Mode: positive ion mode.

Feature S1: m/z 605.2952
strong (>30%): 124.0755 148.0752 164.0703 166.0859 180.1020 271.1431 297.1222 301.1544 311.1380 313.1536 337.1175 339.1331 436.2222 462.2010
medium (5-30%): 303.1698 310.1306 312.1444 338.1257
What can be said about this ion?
Ion C33H41N4O7+, likely [M+H]+ of C33H40N4O7; structure open. Retention time: 4.3 min.

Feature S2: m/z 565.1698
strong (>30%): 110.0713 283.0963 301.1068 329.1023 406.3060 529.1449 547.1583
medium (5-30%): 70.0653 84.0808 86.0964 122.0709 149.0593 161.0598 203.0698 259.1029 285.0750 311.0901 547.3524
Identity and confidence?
Formula C24H21FN10O6 ([M+H]+), rings plus double bonds: 19. No structure assigned. Retention time: 4.0 min.

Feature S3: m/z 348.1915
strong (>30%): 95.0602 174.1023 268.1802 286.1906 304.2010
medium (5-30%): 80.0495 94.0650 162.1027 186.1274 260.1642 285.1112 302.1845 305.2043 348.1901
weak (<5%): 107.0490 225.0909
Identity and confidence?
Ion C18H26N3O4+; neutral C18H25N3O4, RDBE 8; structure open. Retention time: 3.3 min.

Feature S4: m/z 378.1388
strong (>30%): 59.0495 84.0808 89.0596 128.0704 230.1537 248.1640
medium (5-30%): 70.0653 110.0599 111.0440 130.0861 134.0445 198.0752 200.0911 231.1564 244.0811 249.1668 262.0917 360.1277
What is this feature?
Ion formula C15H24NO10+; adduct and structure open. Class: Carboxylic acids and derivatives. Retention time: 2.9 min.

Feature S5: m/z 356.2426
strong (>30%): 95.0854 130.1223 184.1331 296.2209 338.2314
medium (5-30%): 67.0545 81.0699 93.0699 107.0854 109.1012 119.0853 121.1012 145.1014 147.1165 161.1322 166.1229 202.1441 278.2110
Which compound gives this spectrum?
Ion formula C19H34NO5+; adduct and structure open. Retention time: 4.0 min.

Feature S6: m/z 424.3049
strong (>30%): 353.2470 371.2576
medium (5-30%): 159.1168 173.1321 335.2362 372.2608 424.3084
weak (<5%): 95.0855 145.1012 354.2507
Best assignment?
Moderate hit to 3-Dehydrocholic acid, C12CCC(C(C)CCC(=O)O)C1(C)C(O)CC1C2C(O)CC2CC(=O)CCC21C; C24H38O5 as [M+NH4]+. The formula is firmer than the structure. Belongs to Steroids and steroid derivatives. Retention time: 4.2 min.

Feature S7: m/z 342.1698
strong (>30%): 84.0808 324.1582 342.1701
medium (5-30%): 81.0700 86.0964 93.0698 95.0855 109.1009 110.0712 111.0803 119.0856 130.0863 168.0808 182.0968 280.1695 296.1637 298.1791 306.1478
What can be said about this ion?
Ion formula C20H24NO4+; adduct and structure open. Retention time: 3.6 min.

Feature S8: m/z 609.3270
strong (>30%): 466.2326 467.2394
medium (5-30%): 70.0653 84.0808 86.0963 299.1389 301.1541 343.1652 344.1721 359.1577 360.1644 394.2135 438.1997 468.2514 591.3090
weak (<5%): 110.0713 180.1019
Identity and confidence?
Ion C33H45N4O7+, likely [M+H]+ of C33H44N4O7; structure open. Retention time: 3.6 min.

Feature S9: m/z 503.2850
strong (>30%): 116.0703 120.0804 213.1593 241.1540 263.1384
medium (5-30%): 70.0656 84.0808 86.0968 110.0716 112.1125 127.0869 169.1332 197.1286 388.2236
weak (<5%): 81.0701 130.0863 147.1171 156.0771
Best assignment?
Ion formula C26H39N4O6+; adduct and structure open. Retention time: 3.7 min.

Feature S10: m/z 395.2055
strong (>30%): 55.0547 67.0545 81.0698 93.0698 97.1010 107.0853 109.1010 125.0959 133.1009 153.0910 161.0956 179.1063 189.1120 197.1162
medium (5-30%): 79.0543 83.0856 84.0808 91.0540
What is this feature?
Precursor ion composition C21H31O7+; no structure assigned. Retention time: 4.1 min.

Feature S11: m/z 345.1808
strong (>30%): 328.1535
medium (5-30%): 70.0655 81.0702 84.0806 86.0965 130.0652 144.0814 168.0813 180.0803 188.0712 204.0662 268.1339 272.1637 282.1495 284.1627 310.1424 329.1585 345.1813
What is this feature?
Ion formula C19H25N2O4+; adduct and structure open. Retention time: 3.3 min.

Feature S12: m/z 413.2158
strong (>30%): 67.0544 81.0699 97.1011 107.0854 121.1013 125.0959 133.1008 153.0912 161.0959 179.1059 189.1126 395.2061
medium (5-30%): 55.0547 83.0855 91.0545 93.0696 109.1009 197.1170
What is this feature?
Formula C21H32O8 ([M+H]+), rings plus double bonds: 6. No structure assigned. Retention time: 4.1 min.

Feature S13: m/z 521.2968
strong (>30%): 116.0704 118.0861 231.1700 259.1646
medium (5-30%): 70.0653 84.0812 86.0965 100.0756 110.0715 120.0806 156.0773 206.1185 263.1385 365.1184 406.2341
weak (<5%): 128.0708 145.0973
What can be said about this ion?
Ion C26H41N4O7+, likely [M+H]+ of C26H40N4O7; structure open. Class: Carboxylic acids and derivatives. Retention time: 3.1 min.

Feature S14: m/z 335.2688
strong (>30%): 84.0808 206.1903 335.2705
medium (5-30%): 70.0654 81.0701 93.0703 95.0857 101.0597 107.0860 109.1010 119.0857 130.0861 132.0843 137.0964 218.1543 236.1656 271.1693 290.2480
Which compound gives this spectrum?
Ion formula C20H35N2O2+; adduct and structure open. Retention time: 3.3 min.

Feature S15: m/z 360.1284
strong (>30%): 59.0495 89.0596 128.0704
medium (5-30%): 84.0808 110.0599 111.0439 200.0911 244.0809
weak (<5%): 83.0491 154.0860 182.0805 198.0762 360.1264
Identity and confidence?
Best ion formula, uncertain: C15H22NO9+. Another ion of the same compound would help confirm this. Retention time: 2.9 min.

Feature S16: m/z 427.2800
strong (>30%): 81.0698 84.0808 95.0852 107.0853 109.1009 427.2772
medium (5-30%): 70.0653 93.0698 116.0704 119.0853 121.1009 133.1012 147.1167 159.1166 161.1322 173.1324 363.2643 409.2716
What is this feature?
Level 4: C22H38N2O6 | [M+H]+. Retention time: 4.1 min.

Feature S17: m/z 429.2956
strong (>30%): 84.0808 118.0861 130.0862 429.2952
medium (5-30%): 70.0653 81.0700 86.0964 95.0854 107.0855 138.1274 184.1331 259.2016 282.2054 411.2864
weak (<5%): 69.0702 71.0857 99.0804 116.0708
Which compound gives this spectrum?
Formula only (level 4): C22H40N2O6, [M+H]+. Retention time: 3.9 min.

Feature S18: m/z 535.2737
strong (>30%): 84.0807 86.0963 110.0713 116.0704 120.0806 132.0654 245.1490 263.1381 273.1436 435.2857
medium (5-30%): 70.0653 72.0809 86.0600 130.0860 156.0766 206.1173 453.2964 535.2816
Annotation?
Ion C26H39N4O8+, likely [M+H]+ of C26H38N4O8; structure open. Retention time: 3.2 min.

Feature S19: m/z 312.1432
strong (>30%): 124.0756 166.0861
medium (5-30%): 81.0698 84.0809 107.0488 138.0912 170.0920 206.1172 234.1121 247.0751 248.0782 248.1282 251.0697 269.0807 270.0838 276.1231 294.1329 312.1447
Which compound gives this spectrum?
Ion formula C15H22NO6+; adduct and structure open. Retention time: 3.2 min.

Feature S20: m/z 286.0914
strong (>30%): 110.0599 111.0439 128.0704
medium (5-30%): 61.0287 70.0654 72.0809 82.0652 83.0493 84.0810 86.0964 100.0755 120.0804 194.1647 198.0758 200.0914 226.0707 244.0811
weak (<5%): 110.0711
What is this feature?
Ion formula C12H16NO7+; adduct and structure open. Retention time: 2.9 min.

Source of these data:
Sample origin: Mus musculus
Instrument: Q Exactive
Study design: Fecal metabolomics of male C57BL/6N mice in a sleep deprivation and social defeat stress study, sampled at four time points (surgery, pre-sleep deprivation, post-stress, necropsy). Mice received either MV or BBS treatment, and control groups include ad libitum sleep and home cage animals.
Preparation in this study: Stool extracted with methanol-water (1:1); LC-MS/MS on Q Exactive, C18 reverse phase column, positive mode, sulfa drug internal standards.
Time: post stress
Treatment: MV
Strain: C57BL/6N
Method: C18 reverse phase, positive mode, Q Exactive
Material: stool
Sleep: ad libitum
Latitude and longitude as deposited: 42.06 N, 87.67 W
Extract: methanol-water (1:1)
Study: ONR Primary - Stool
Keywords: sleep, GNPS, ONR, Stool, Metabolomics
